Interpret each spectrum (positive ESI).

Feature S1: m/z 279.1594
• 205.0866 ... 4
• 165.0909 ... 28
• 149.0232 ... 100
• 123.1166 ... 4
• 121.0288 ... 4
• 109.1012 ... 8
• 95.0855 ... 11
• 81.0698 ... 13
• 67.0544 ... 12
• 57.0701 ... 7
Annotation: Level 3: C16H22O4 | [M+H]+ | Dibutyl phthalate or isomer | C(CCC)OC(=O)c1ccccc1C(=O)OCCCC. (Benzene and substituted derivatives). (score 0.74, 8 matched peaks). tR 4.8 min.
Annotated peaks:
  149.0232: C8H5O3+
  123.1166: C9H15+
  121.0288: C7H5O2+
  109.1012: C8H13+
  95.0855: C7H11+
  81.0698: C6H9+
  67.0544: C5H7+
  57.0701: C4H9+

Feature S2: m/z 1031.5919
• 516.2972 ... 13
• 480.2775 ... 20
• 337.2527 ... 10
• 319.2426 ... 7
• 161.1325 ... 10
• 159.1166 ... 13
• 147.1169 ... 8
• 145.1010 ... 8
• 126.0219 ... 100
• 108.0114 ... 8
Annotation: Ion formula C52H91N2O14S2+; adduct and structure open. Class: Steroids and steroid derivatives. tR 4.8 min.
Annotated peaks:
  480.2775: C26H42NO5S+
  319.2426: C24H31+
  161.1325: C12H17+
  159.1166: C12H15+
  147.1169: C11H15+
  145.1010: C11H13+
  126.0219: C2H8NO3S+
  108.0114: C2H6NO2S+
Chance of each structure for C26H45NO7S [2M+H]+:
  taurohyocholic acid, CC(CCC(=O)NCCS(=O)(=O)O)C1CCC2C3C(O)C(O)C4CC(O)CCC4(C)C3CCC12C 0.30
  none of these 0.70

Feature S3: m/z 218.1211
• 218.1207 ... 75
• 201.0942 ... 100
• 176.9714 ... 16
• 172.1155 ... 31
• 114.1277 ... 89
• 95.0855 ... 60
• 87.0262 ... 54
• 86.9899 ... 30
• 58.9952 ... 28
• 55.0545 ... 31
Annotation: Ion C10H20NO2S+, likely [M+H]+ of C10H19NO2S; structure open. Class: Carboxylic acids and derivatives. tR 4.8 min.
Annotated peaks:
  218.1207: precursor
  201.0942: C10H17O2S+
  172.1155: C9H18NS+
  114.1277: C7H16N+
  95.0855: C7H11+
  87.0262: C4H7S+
  86.9899: C3H3OS+
  58.9952: C2H3S+
  55.0545: C4H7+
Chance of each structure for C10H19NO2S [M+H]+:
  2-hexyl-1,3-thiazolidine-4-carboxylic acid, CCCCCCC1NC(C(=O)O)CS1 0.38
  none of these 0.62

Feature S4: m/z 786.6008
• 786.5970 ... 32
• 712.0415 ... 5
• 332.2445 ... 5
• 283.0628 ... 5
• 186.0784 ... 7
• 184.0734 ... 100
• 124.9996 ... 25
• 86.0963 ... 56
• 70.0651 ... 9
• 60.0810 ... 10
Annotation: Lipid: PC 36:2 (C44H84NO8P, [M+H]+). tR 4.8 min.
Annotated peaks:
  786.5970: precursor
  184.0734: C5H15NO4P+
  124.9996: C2H6O4P+
  86.0963: C5H12N+
  70.0651: C4H8N+
  60.0810: C3H10N+

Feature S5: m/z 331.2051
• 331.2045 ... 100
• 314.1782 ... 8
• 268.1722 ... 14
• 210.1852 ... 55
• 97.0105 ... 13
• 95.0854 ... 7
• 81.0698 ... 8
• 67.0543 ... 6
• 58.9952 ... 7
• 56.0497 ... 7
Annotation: Ion C16H31N2O3S+, likely [M+H]+ of C16H30N2O3S; structure open. tR 4.9 min.
Annotated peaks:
  331.2045: precursor
  314.1782: C16H28NO3S+
  268.1722: C15H26NOS+
  210.1852: C13H24NO+
  97.0105: C5H5S+
  95.0854: C7H11+
  81.0698: C6H9+
  67.0543: C5H7+
  58.9952: C2H3S+
  56.0497: C3H6N+

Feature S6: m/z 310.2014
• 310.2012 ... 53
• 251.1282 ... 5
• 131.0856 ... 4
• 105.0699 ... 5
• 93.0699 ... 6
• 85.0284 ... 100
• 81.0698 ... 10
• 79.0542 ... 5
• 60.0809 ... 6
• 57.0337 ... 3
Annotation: CAR 10:3, C17H27NO4, [M+H]+; acylcarnitine by its class-specific fragments. tR 4.9 min.
Annotated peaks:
  310.2012: precursor
  251.1282: C14H19O4+
  131.0856: C10H11+
  105.0699: C8H9+
  93.0699: C7H9+
  85.0284: C4H5O2+
  81.0698: C6H9+
  79.0542: C6H7+
  60.0809: C3H10N+

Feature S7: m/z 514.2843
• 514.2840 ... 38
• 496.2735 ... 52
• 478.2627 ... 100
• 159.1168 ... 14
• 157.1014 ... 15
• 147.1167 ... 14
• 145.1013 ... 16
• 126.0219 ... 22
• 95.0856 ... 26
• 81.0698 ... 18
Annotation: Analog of Taurodeoxycholic acid (CC(CCC(=O)NCCS(=O)(=O)O)C1CCC2C3CCC4CC(O)CCC4(C)C3CC(O)C12C); mass difference +13.9793, +O -H2. Formula C26H43NO7S, [M+H]+. Treat the relationship as a lead only. tR 4.9 min.
Annotated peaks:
  514.2840: precursor
  496.2735: C26H42NO6S+
  478.2627: C26H40NO5S+
  159.1168: C12H15+
  157.1014: C12H13+
  147.1167: C11H15+
  145.1013: C11H13+
  126.0219: C2H8NO3S+
  95.0856: C7H11+
  81.0698: C6H9+

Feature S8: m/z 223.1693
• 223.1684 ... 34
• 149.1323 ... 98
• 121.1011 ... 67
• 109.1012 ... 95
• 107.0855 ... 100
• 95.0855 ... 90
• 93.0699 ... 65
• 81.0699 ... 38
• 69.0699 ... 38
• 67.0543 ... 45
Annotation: Ion formula C14H23O2+; adduct and structure open. tR 5.0 min.
Annotated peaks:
  223.1684: precursor
  149.1323: C11H17+
  121.1011: C9H13+
  109.1012: C8H13+
  107.0855: C8H11+
  95.0855: C7H11+
  93.0699: C7H9+
  81.0699: C6H9+
  69.0699: C5H9+
  67.0543: C5H7+

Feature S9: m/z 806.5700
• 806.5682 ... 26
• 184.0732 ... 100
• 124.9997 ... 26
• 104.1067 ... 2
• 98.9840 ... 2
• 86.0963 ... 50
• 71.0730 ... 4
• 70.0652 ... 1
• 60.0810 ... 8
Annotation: phosphatidylcholine; PC 38:6; C46H80NO8P; [M+H]+. tR 5.0 min.
Annotated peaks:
  806.5682: precursor
  184.0732: C5H15NO4P+
  124.9997: C2H6O4P+
  86.0963: C5H12N+
  60.0810: C3H10N+

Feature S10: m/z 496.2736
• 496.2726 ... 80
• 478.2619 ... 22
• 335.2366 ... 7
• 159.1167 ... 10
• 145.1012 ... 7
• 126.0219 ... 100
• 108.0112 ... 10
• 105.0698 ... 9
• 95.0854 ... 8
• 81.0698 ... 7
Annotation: Ion formula C26H42NO6S+; adduct and structure open. Class: Steroids and steroid derivatives. tR 5.0 min.
Annotated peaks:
  496.2726: precursor
  478.2619: C26H40NO5S+
  335.2366: C24H31O+
  159.1167: C12H15+
  145.1012: C11H13+
  126.0219: C2H8NO3S+
  108.0112: C2H6NO2S+
  105.0698: C8H9+
  95.0854: C7H11+
  81.0698: C6H9+

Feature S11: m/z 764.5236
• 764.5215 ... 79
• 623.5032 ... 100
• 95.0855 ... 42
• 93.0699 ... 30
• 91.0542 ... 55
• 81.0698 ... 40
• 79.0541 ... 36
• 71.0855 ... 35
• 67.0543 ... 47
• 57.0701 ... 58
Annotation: Fragments are those of a phosphatidylethanolamine. Mass fits PE 38:6, C43H74NO8P, as [M+H]+. Sum composition; the individual chains are not resolved. tR 5.1 min.
Annotated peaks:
  764.5215: precursor
  623.5032: C41H67O4+
  95.0855: C7H11+
  93.0699: C7H9+
  91.0542: C7H7+
  81.0698: C6H9+
  79.0541: C6H7+
  71.0855: C5H11+
  67.0543: C5H7+
  57.0701: C4H9+

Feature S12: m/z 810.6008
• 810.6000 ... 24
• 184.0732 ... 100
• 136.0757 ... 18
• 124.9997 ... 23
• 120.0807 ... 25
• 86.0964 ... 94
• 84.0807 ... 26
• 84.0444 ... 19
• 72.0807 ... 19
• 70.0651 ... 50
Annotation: Level 3: PC 38:4 | C46H84NO8P | [M+H]+. Sum composition; the individual chains are not resolved. tR 5.1 min.
Annotated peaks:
  810.6000: precursor
  184.0732: C5H15NO4P+
  136.0757: C8H10NO+
  124.9997: C2H6O4P+
  120.0807: C8H10N+
  86.0964: C5H12N+
  84.0807: C5H10N+
  84.0444: C4H6NO+
  72.0807: C4H10N+
  70.0651: C4H8N+

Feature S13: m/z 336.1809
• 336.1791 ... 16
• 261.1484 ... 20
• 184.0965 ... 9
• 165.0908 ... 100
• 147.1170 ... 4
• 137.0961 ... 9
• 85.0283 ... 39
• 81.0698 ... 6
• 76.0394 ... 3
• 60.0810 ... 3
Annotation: Ion formula C18H26NO5+; adduct and structure open. Class: Carboxylic acids and derivatives. tR 5.1 min.
Annotated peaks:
  336.1791: precursor
  261.1484: C16H21O3+
  184.0965: C9H14NO3+
  165.0908: C10H13O2+
  147.1170: C11H15+
  137.0961: C9H13O+
  85.0283: C4H5O2+
  81.0698: C6H9+

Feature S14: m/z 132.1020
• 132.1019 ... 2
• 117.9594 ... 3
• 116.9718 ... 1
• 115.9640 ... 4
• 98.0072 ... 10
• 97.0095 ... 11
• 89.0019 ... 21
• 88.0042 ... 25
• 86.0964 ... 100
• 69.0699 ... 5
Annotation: Ion C6H14NO2+, likely [M+H]+ of C6H13NO2; structure open. Class: Carboxylic acids and derivatives. tR 5.1 min.
Annotated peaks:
  132.1019: precursor
  86.0964: C5H12N+
  69.0699: C5H9+
Chance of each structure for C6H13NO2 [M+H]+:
  Leucine, CC(C)CC(N)C(=O)O 0.13
  Isoleucine, CCC(C)C(N)C(=O)O 0.06
  Norleucine, CCCCC(N)C(=O)O 0.04
  none of these 0.77

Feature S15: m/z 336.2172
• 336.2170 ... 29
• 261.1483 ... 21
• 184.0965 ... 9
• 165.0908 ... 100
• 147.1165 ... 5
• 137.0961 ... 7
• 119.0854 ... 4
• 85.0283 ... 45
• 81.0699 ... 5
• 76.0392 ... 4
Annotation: Ion formula C19H30NO4+; adduct and structure open. Class: Fatty Acyls. tR 5.1 min.
Annotated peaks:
  336.2170: precursor
  261.1483: C16H21O3+
  184.0965: C9H14NO3+
  165.0908: C10H13O2+
  147.1165: C11H15+
  137.0961: C9H13O+
  85.0283: C4H5O2+
  81.0699: C6H9+

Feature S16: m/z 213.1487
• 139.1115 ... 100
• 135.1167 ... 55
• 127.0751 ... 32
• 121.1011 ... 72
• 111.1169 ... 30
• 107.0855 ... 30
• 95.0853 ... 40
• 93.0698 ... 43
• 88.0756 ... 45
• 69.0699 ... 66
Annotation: Ion formula C12H21O3+; adduct and structure open. tR 5.1 min.
Annotated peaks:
  139.1115: C9H15O+
  135.1167: C10H15+
  127.0751: C7H11O2+
  121.1011: C9H13+
  111.1169: C8H15+
  107.0855: C8H11+
  95.0853: C7H11+
  93.0698: C7H9+
  69.0699: C5H9+

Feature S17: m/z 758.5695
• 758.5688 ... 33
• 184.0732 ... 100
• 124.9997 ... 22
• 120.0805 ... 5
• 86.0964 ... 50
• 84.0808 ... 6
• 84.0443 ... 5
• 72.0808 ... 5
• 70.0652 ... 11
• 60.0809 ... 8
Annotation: PC 34:2, C42H80NO8P, [M+H]+; phosphatidylcholine by its class-specific fragments. tR 5.2 min.
Annotated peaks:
  758.5688: precursor
  184.0732: C5H15NO4P+
  124.9997: C2H6O4P+
  120.0805: C8H10N+
  86.0964: C5H12N+
  84.0808: C5H10N+
  84.0443: C4H6NO+
  72.0808: C4H10N+
  70.0652: C4H8N+
  60.0809: C3H10N+

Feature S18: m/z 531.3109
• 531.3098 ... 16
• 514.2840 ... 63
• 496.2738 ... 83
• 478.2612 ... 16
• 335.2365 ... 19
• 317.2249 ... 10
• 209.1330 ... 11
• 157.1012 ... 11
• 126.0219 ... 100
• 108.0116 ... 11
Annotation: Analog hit: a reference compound | CC(CCC(=O)O)C1CCC2C3C(O)CC4CC(NCCS(=O)(=O)O)CCC4(C)C3CC(O)C12C | [M+NH4]+ | delta -2.0157 | -H2. Formula C26H43NO7S, [M+NH4]+. The link is tentative. tR 5.2 min.
Annotated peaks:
  531.3098: precursor
  514.2840: C26H44NO7S+
  496.2738: C26H42NO6S+
  478.2612: C26H40NO5S+
  317.2249: C16H33N2O2S+
  209.1330: C16H17+
  157.1012: C12H13+
  126.0219: C2H8NO3S+
  108.0116: C2H6NO2S+

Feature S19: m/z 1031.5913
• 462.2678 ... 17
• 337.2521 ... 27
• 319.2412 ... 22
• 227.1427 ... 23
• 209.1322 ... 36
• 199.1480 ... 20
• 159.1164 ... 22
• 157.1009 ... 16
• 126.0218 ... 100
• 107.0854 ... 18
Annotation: Ion formula C52H91N2O14S2+; adduct and structure open. Class: Steroids and steroid derivatives. tR 5.2 min.
Annotated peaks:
  227.1427: C16H19O+
  199.1480: C15H19+
  159.1164: C12H15+
  157.1009: C12H13+
  126.0218: C2H8NO3S+
  107.0854: C8H11+
Chance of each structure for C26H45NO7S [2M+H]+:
  Taurocholic acid, CC(CCC(=O)NCCS(=O)(=O)O)C1CCC2C3C(O)CC4CC(O)CCC4(C)C3CC(O)C12C 0.30
  none of these 0.70

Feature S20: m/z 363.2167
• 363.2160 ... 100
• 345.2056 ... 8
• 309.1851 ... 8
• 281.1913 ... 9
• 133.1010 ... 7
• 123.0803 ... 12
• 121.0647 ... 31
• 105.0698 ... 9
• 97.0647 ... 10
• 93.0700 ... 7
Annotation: Ion C21H31O5+, likely [M+H]+ of C21H30O5; structure open. Class: Steroids and steroid derivatives. tR 5.3 min.
Annotated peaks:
  363.2160: precursor
  345.2056: C21H29O4+
  309.1851: C21H25O2+
  133.1010: C10H13+
  123.0803: C8H11O+
  121.0647: C8H9O+
  105.0698: C8H9+
  97.0647: C6H9O+
  93.0700: C7H9+
Chance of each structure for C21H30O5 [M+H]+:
  Hydrocortisone, CC12CCC(=O)C=C1CCC1C2C(O)CC2(C)C1CCC2(O)C(=O)CO 0.13
  6-Hydroxycorticosterone, CC12CCC(=O)C=C1C(O)CC1C2C(O)CC2(C)C(C(=O)CO)CCC12 0.07
  CC12CCC(=O)C=C1CCC1C2C(O)CC2(C=O)C(C(O)CO)CCC12 0.06
  CC12CCC(=O)C=C1CCC1C2C(O)CC2(C)C(C(=O)C(O)O)CCC12 0.05
  none of these 0.69

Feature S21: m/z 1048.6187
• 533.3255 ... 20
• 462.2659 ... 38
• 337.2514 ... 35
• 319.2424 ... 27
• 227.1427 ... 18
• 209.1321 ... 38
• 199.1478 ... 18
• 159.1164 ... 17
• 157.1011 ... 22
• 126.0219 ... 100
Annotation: Ion formula C52H94N3O14S2+; adduct and structure open. This ion alone may not settle the call. tR 5.3 min.
Annotated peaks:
  319.2424: C24H31+
  227.1427: C16H19O+
  199.1478: C15H19+
  159.1164: C12H15+
  157.1011: C12H13+
  126.0219: C2H8NO3S+

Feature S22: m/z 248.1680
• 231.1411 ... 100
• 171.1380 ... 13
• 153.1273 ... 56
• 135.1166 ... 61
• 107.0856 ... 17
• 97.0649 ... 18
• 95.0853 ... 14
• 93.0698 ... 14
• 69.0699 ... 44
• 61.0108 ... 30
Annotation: Ion formula C12H26NO2S+; adduct and structure open. tR 5.3 min.
Annotated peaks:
  231.1411: C12H23O2S+
  171.1380: C10H19O2+
  153.1273: C10H17O+
  135.1166: C10H15+
  107.0856: C8H11+
  97.0649: C6H9O+
  95.0853: C7H11+
  93.0698: C7H9+
  69.0699: C5H9+
  61.0108: C2H5S+

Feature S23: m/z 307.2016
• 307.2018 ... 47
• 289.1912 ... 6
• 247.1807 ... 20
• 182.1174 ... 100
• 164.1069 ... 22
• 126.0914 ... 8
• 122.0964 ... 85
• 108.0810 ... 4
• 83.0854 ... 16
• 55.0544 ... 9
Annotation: Best ion formula, uncertain: C17H27N2O3+. tR 5.3 min.
Annotated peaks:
  307.2018: precursor
  289.1912: C17H25N2O2+
  247.1807: C15H23N2O+
  182.1174: C10H16NO2+
  164.1069: C10H14NO+
  126.0914: C7H12NO+
  122.0964: C8H12N+
  108.0810: C7H10N+
  83.0854: C6H11+
  55.0544: C4H7+

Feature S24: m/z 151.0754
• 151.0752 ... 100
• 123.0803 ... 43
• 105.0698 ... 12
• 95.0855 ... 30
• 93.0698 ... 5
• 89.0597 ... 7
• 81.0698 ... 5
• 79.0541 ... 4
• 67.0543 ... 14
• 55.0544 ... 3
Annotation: Ion formula C9H11O2+; adduct and structure open. Possibly formed in the source. tR 5.4 min.
Annotated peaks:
  151.0752: precursor
  123.0803: C8H11O+
  105.0698: C8H9+
  95.0855: C7H11+
  93.0698: C7H9+
  81.0698: C6H9+
  79.0541: C6H7+
  67.0543: C5H7+
  55.0544: C4H7+

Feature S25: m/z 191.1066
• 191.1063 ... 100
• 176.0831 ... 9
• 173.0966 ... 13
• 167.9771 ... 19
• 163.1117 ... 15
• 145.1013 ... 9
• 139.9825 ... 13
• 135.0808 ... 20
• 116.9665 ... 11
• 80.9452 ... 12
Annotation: Ion formula C12H15O2+; adduct and structure open. tR 5.4 min.
Annotated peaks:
  191.1063: precursor
  176.0831: C11H12O2+•
  173.0966: C12H13O+
  163.1117: C11H15O+
  145.1013: C11H13+
  135.0808: C9H11O+

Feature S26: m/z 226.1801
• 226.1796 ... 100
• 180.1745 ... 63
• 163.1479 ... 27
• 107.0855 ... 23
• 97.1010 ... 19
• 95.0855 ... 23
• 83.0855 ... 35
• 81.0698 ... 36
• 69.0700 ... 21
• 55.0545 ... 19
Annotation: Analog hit: FA 13:1;O2 | [M+H-H2O]+ | delta -0.9840 | +HN -O. That gives C13H24NO2+. Likely change: O replaced by NH (such as acid to amide). The link is tentative. tR 5.4 min.
Annotated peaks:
  226.1796: precursor
  180.1745: C12H22N+
  163.1479: C12H19+
  107.0855: C8H11+
  97.1010: C7H13+
  95.0855: C7H11+
  83.0855: C6H11+
  81.0698: C6H9+
  69.0700: C5H9+
  55.0545: C4H7+

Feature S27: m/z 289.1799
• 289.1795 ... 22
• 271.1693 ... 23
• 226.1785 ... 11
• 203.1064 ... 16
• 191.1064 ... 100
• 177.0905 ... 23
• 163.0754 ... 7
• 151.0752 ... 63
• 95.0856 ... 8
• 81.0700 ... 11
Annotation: Ion formula C18H25O3+; adduct and structure open. tR 5.4 min.
Annotated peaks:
  289.1795: precursor
  271.1693: C18H23O2+
  203.1064: C13H15O2+
  191.1064: C12H15O2+
  177.0905: C11H13O2+
  163.0754: C10H11O2+
  151.0752: C9H11O2+
  95.0856: C7H11+
  81.0700: C6H9+

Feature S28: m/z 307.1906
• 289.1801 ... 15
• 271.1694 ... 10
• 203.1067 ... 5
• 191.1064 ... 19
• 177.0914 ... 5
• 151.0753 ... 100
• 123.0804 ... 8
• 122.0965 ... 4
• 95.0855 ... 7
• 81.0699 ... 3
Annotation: Ion formula C18H27O4+; adduct and structure open. tR 5.4 min.
Annotated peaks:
  289.1801: C18H25O3+
  271.1694: C18H23O2+
  203.1067: C13H15O2+
  191.1064: C12H15O2+
  177.0914: C11H13O2+
  151.0753: C9H11O2+
  123.0804: C8H11O+
  95.0855: C7H11+

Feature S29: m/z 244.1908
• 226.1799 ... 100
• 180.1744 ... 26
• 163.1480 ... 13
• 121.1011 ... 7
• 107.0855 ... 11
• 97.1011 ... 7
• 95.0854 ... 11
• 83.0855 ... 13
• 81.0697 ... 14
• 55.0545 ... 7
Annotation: Ion C13H26NO3+, likely [M+H]+ of C13H25NO3; structure open. Class: Fatty Acyls. tR 5.4 min.
Annotated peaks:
  226.1799: C13H24NO2+
  180.1744: C12H22N+
  163.1480: C12H19+
  121.1011: C9H13+
  107.0855: C8H11+
  97.1011: C7H13+
  95.0854: C7H11+
  83.0855: C6H11+
  81.0697: C6H9+
  55.0545: C4H7+
Chance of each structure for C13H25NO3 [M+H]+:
  13-amino-13-oxotridecanoic acid, NC(=O)CCCCCCCCCCCC(=O)O (in silico) 0.21
  none of these 0.79

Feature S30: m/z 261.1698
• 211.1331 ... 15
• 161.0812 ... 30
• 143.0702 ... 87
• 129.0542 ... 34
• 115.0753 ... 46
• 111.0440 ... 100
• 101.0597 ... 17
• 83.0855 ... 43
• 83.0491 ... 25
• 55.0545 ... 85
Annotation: Ion C13H25O5+, likely [M+H]+ of C13H24O5; structure open. tR 5.5 min.
Annotated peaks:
  211.1331: C12H19O3+
  161.0812: C7H13O4+
  143.0702: C7H11O3+
  129.0542: C6H9O3+
  115.0753: C6H11O2+
  111.0440: C6H7O2+
  101.0597: C5H9O2+
  83.0855: C6H11+
  83.0491: C5H7O+
  55.0545: C4H7+
Chance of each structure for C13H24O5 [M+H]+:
  6-O-(6-hydroxyhexyl) 1-O-methyl hexanedioate, COC(=O)CCCCC(=O)OCCCCCCO 0.45
  O=C(O)CCCCCC(=O)OCCCCCCO (in silico) 0.06
  none of these 0.49

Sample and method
Source: Mus musculus
Acquired on: Q Exactive
Study: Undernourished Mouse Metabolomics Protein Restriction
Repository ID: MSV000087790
